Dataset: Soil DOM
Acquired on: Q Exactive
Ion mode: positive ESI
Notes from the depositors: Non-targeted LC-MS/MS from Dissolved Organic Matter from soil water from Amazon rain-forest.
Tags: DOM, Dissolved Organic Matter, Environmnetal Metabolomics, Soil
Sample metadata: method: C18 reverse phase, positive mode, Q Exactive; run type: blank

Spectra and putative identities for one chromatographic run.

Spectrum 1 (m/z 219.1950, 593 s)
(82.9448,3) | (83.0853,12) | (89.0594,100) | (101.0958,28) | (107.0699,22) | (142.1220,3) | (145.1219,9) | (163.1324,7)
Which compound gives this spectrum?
Ion formula C12H27O3+; adduct and structure open. Confidence 1.00.
Peaks:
  m/z 163.1324 C8H19O3+ (C4H8 lost)
  m/z 145.1219 C8H17O2+ (C4H10O lost)
  m/z 107.0699 C4H11O3+
  m/z 101.0958 C6H13O+
  m/z 83.0853 C6H11+

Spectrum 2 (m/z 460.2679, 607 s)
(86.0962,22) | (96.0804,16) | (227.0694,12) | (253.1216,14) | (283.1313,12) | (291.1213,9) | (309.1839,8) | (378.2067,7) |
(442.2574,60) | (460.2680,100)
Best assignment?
Ion formula C26H38NO6+; adduct and structure open. Confidence 0.91.
Peaks:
  m/z 460.2680 C26H38NO6+ precursor
  m/z 442.2574 C26H36NO5+ (H2O lost)
  m/z 309.1839 C21H25O2+
  m/z 291.1213 C16H19O5+
  m/z 283.1313 C18H19O3+
  m/z 253.1216 C17H17O2+
  m/z 227.0694 C14H11O3+
  m/z 96.0804 C6H10N+
  m/z 86.0962 C5H12N+

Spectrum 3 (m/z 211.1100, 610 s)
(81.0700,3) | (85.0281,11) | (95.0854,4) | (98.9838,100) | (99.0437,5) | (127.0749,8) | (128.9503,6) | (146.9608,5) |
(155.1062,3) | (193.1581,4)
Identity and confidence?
C8H20O4P+; most likely C8H19O4P as [M+H]+. No structure assigned. Confidence 0.93.
Peaks:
  m/z 98.9838 H4O4P+
Candidates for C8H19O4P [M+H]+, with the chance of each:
  Di-n-butyl phosphate, CCCCOP(=O)(O)OCCCC 28%
  Octyl dihydrogen phosphate, CCCCCCCCOP(=O)(O)O 3%
  not listed 69%

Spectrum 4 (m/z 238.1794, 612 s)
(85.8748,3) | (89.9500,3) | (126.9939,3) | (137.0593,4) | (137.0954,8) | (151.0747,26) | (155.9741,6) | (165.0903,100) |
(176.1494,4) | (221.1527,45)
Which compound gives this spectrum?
Ion formula C14H24NO2+; adduct and structure open. Confidence 1.00.
Peaks:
  m/z 221.1527 C14H21O2+ (NH3 lost)
  m/z 165.0903 C10H13O2+ (C4H11N lost)
  m/z 151.0747 C9H11O2+ (C5H13N lost)
  m/z 137.0954 C9H13O+
  m/z 137.0593 C8H9O2+

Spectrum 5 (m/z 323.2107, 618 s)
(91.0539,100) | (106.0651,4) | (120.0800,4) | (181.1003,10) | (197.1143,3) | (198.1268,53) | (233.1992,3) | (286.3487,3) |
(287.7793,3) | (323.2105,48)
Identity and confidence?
C21H27N2O+; most likely C21H26N2O as [M+H]+. No structure assigned. Class: Benzene and substituted derivatives. Confidence 0.98.
Peaks:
  m/z 323.2105 C21H27N2O+ precursor
  m/z 198.1268 C14H16N+
  m/z 181.1003 C14H13+
  m/z 120.0800 C8H10N+
  m/z 91.0539 C7H7+
Candidates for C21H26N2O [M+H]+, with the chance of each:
  3-Cyclohexyl-1,1-dibenzylurea, O=C(NC1CCCCC1)N(Cc1ccccc1)Cc1ccccc1 35%
  not listed 65%

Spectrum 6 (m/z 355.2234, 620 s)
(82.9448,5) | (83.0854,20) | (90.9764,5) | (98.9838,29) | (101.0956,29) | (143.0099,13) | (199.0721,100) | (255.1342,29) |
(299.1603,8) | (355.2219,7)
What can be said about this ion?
C16H36O6P+; most likely C16H35O6P as [M+H]+. No structure assigned. Confidence 0.97.
Peaks:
  m/z 355.2219 C16H36O6P+ precursor
  m/z 299.1603 C12H28O6P+ (C4H8 lost)
  m/z 255.1342 C10H24O5P+
  m/z 199.0721 C6H16O5P+
  m/z 143.0099 C2H8O5P+
  m/z 101.0956 C6H13O+
  m/z 98.9838 H4O4P+
  m/z 83.0854 C6H11+
Candidates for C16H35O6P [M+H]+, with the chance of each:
  CCCCOCCOP(=O)(OCCCC)OCCOCCCC (in silico) 22%
  not listed 78%

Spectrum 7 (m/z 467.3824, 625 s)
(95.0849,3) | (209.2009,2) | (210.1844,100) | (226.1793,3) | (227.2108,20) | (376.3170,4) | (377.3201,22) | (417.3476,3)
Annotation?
Ion formula C27H51N2O4+; adduct and structure open. Confidence 0.98.
Peaks:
  m/z 227.2108 C13H27N2O+
  m/z 210.1844 C13H24NO+

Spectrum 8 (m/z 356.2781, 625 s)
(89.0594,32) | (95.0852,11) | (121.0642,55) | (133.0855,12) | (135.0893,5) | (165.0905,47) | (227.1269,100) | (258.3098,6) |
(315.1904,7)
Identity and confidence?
Ion formula C20H38NO4+; adduct and structure open. Confidence 1.00.
Peaks:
  m/z 227.1269 C12H19O4+
  m/z 165.0905 C10H13O2+
  m/z 121.0642 C8H9O+
  m/z 95.0852 C7H11+

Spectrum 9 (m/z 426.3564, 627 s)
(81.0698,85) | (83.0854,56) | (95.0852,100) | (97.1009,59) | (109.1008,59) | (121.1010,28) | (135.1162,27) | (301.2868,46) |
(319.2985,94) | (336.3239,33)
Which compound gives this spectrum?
Ion formula C25H48NO4+; adduct and structure open. Confidence 0.99.
Peaks:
  m/z 336.3239 C22H42NO+ (C3H6O3 lost)
  m/z 319.2985 C22H39O+
  m/z 301.2868 C22H37+
  m/z 135.1162 C10H15+
  m/z 121.1010 C9H13+
  m/z 109.1008 C8H13+
  m/z 97.1009 C7H13+
  m/z 95.0852 C7H11+
  m/z 83.0854 C6H11+
  m/z 81.0698 C6H9+

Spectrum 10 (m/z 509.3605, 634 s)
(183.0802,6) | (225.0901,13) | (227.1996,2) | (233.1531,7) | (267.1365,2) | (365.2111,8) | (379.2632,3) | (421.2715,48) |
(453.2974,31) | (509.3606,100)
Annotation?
Formula C33H48O4 ([M+H]+), rings plus double bonds: 10. No structure assigned.
Peaks:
  m/z 509.3606 C33H49O4+ precursor
  m/z 453.2974 C29H41O4+ (C4H8 lost)
  m/z 421.2715 C28H37O3+ (C5H12O lost)
  m/z 379.2632 C26H35O2+
  m/z 365.2111 C24H29O3+
  m/z 267.1365 C18H19O2+
  m/z 233.1531 C15H21O2+
  m/z 227.1996 C14H27O2+
  m/z 225.0901 C15H13O2+
  m/z 183.0802 C13H11O+

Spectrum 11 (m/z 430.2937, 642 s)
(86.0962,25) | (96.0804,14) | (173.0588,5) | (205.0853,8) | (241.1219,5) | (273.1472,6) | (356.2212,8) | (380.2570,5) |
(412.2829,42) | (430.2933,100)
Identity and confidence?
Ion formula C26H40NO4+; adduct and structure open. Confidence 0.99.
Peaks:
  m/z 430.2933 C26H40NO4+ precursor
  m/z 412.2829 C26H38NO3+ (H2O lost)
  m/z 380.2570 C25H34NO2+ (CH6O2 lost)
  m/z 356.2212 C22H30NO3+ (C4H10O lost)
  m/z 273.1472 C17H21O3+
  m/z 241.1219 C16H17O2+
  m/z 205.0853 C12H13O3+
  m/z 173.0588 C11H9O2+
  m/z 96.0804 C6H10N+
  m/z 86.0962 C5H12N+

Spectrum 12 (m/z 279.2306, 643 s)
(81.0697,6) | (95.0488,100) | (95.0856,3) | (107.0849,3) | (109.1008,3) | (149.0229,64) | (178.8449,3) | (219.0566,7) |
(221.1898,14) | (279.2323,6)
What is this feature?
Ion formula C18H31O2+; adduct and structure open. Confidence 0.92.
Peaks:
  m/z 279.2323 C18H31O2+ precursor
  m/z 221.1898 C15H25O+ (C3H6O lost)
  m/z 95.0488 C6H7O+
  m/z 81.0697 C6H9+

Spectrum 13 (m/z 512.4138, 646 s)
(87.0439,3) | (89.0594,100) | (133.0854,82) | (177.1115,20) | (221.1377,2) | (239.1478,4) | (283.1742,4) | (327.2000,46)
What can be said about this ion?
C26H58NO8+; most likely C26H54O8 as [M+NH4]+. No structure assigned. Class: Organooxygen compounds. Confidence 0.96.
Peaks:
  m/z 327.2000 C14H31O8+
  m/z 239.1478 C10H23O6+
  m/z 177.1115 C8H17O4+
  m/z 133.0854 C6H13O3+
  m/z 89.0594 C4H9O2+
Candidates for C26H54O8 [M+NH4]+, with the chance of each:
  Dodecylheptaglycol, CCCCCCCCCCCCOCCOCCOCCOCCOCCOCCOCCO 30%
  CCCCCCCCCCC(C)OCCOCCOCCOCCOCCOCCOCCO (in silico) 5%
  not listed 65%

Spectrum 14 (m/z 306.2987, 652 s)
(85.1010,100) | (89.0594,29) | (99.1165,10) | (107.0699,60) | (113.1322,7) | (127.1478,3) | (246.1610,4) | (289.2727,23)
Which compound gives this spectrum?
C17H40NO3+; most likely C17H36O3 as [M+NH4]+. No structure assigned. Class: Organooxygen compounds. Confidence 0.94.
Peaks:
  m/z 289.2727 C17H37O3+ (NH3 lost)
  m/z 113.1322 C8H17+
  m/z 107.0699 C4H11O3+
  m/z 99.1165 C7H15+
  m/z 85.1010 C6H13+
Candidates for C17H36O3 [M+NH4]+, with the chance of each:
  2-(2-tridecoxyethoxy)ethanol, CCCCCCCCCCCCCOCCOCCO 16%
  2-[2-(11-methyldodecoxy)ethoxy]ethanol, CC(C)CCCCCCCCCCOCCOCCO 8%
  CCC(C)CCCCCCCCCOCCOCCO (in silico) 3%
  not listed 73%

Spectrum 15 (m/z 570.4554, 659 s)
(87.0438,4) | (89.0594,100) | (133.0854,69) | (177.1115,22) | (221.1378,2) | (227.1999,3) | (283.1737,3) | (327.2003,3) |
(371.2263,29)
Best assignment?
C29H64NO9+; most likely C29H60O9 as [M+NH4]+. No structure assigned. Confidence 0.96.
Peaks:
  m/z 371.2263 C16H35O9+
  m/z 177.1115 C8H17O4+
  m/z 133.0854 C6H13O3+
  m/z 89.0594 C4H9O2+
  m/z 87.0438 C4H7O2+
Candidates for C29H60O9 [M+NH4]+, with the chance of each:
  CCCCCCCCCCCC(C)OCCOCCOCCOCCOCCOCCOCCOCCO 26%
  CCCCCCCCCCCCCOCCOCCOCCOCCOCCOCCOCCOCCO 14%
  CCCCCCCCCCC(CC)OCCOCCOCCOCCOCCOCCOCCOCCO (in silico) 4%
  CCCCCCC(CCCCCC)OCCOCCOCCOCCOCCOCCOCCOCCO (in silico) 3%
  not listed 53%

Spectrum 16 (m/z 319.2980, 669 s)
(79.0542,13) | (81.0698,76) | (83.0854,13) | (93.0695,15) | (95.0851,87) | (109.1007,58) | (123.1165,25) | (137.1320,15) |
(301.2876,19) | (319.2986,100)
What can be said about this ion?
Ion formula C22H39O+; adduct and structure open. Confidence 1.00.
Peaks:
  m/z 319.2986 C22H39O+ precursor
  m/z 301.2876 C22H37+ (H2O lost)
  m/z 137.1320 C10H17+
  m/z 123.1165 C9H15+
  m/z 109.1007 C8H13+
  m/z 95.0851 C7H11+
  m/z 93.0695 C7H9+
  m/z 83.0854 C6H11+
  m/z 81.0698 C6H9+
  m/z 79.0542 C6H7+

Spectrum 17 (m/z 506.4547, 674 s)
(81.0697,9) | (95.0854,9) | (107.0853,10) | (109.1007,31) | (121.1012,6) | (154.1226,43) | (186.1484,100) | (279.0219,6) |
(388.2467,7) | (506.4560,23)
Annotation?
Ion formula C32H60NO3+; adduct and structure open. Confidence 0.99.
Peaks:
  m/z 506.4560 C32H60NO3+ precursor
  m/z 186.1484 C10H20NO2+
  m/z 154.1226 C9H16NO+
  m/z 121.1012 C9H13+
  m/z 109.1007 C8H13+
  m/z 107.0853 C8H11+
  m/z 95.0854 C7H11+
  m/z 81.0697 C6H9+

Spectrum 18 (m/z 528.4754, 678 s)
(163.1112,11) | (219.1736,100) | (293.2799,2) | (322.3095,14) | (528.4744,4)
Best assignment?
Ion formula probably C35H62NO2+. Confidence 0.87.
Peaks:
  m/z 528.4744 C35H62NO2+ precursor
  m/z 322.3095 C21H40NO+
  m/z 219.1736 C15H23O+
  m/z 163.1112 C11H15O+
Candidates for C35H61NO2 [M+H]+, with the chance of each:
  CCCCCCCCC=CCCCCCCCCNC(=O)CCc1cc(C(C)(C)C)c(O)c(C(C)(C)C)c1 16%
  not listed 84%

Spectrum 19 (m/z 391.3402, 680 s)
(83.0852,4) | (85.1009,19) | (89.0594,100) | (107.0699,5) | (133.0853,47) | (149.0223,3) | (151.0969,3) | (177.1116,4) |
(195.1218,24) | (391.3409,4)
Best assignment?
Ion formula C22H47O5+; adduct and structure open. Confidence 1.00.
Peaks:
  m/z 391.3409 C22H47O5+ precursor
  m/z 195.1218 C8H19O5+
  m/z 107.0699 C4H11O3+
  m/z 85.1009 C6H13+

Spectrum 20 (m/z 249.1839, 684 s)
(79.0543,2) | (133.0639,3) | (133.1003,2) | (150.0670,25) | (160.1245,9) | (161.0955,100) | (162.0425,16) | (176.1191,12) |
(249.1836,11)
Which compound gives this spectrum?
Ion formula C16H25O2+; adduct and structure open. Possibly formed in the source. Confidence 0.96.
Peaks:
  m/z 249.1836 C16H25O2+ precursor
  m/z 176.1191 C12H16O+•
  m/z 161.0955 C11H13O+ (C5H12O lost)
  m/z 150.0670 C9H10O2+•

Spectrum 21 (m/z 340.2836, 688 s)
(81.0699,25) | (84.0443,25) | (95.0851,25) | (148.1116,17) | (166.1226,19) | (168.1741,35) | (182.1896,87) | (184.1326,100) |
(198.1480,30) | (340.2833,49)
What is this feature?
Ion formula C20H38NO3+; adduct and structure open. Confidence 1.00.
Peaks:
  m/z 340.2833 C20H38NO3+ precursor
  m/z 198.1480 C11H20NO2+
  m/z 184.1326 C10H18NO2+
  m/z 182.1896 C12H24N+
  m/z 168.1741 C11H22N+
  m/z 166.1226 C10H16NO+
  m/z 148.1116 C10H14N+
  m/z 95.0851 C7H11+
  m/z 84.0443 C4H6NO+
  m/z 81.0699 C6H9+

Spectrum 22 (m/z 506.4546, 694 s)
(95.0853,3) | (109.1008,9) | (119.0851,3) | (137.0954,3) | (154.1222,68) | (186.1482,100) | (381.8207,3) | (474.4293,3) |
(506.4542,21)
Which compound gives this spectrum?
Ion formula C32H60NO3+; adduct and structure open. Confidence 0.99.
Peaks:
  m/z 506.4542 C32H60NO3+ precursor
  m/z 186.1482 C10H20NO2+
  m/z 154.1222 C9H16NO+
  m/z 109.1008 C8H13+

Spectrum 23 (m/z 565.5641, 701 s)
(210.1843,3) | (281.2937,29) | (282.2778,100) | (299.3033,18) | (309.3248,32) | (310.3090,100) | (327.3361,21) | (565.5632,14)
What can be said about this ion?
Ion formula C36H73N2O2+; adduct and structure open. Confidence 1.00.
Peaks:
  m/z 565.5632 C36H73N2O2+ precursor
  m/z 327.3361 C20H43N2O+
  m/z 310.3090 C20H40NO+
  m/z 309.3248 C20H41N2+
  m/z 299.3033 C18H39N2O+
  m/z 282.2778 C18H36NO+
  m/z 281.2937 C18H37N2+

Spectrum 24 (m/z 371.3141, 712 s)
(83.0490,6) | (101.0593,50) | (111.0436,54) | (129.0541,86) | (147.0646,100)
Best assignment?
[M+H]+, C22H42O4, CCCCC(CC)COC(=O)CCCCC(=O)OCC(CC)CCCC, Di(2-ethylhexyl) adipate [level 2].
Peaks:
  m/z 147.0646 C6H11O4+
  m/z 129.0541 C6H9O3+
  m/z 111.0436 C6H7O2+
  m/z 101.0593 C5H9O2+

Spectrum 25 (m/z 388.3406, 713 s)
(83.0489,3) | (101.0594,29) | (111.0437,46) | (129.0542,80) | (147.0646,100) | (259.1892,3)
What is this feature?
Ion formula C22H46NO4+; adduct and structure open. Confidence 1.00.
Peaks:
  m/z 147.0646 C6H11O4+
  m/z 129.0542 C6H9O3+
  m/z 111.0437 C6H7O2+
  m/z 101.0594 C5H9O2+

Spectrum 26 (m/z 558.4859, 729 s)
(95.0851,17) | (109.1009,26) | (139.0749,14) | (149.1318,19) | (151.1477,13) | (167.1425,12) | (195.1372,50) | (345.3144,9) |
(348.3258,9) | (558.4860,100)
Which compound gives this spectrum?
Ion formula probably C36H64NO3+. Confidence 0.63.
Peaks:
  m/z 558.4860 C36H64NO3+ precursor
  m/z 348.3258 C23H42NO+
  m/z 345.3144 C24H41O+
  m/z 195.1372 C12H19O2+
  m/z 167.1425 C11H19O+
  m/z 151.1477 C11H19+
  m/z 149.1318 C11H17+
  m/z 139.0749 C8H11O2+
  m/z 109.1009 C8H13+
  m/z 95.0851 C7H11+

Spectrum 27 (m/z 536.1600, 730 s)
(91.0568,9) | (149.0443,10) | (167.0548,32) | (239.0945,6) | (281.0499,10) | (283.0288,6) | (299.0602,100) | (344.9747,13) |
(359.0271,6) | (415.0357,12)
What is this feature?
Not annotated.

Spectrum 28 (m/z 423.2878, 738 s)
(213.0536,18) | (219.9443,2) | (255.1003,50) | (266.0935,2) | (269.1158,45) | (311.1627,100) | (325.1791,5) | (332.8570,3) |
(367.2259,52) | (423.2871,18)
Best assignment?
C28H39O3+; most likely C28H38O3 as [M+H]+. No structure assigned. Confidence 0.72.
Peaks:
  m/z 423.2871 C28H39O3+ precursor
  m/z 367.2259 C24H31O3+ (C4H8 lost)
  m/z 325.1791 C21H25O3+ (C7H14 lost)
  m/z 311.1627 C20H23O3+
  m/z 269.1158 C17H17O3+
  m/z 255.1003 C16H15O3+
  m/z 213.0536 C13H9O3+
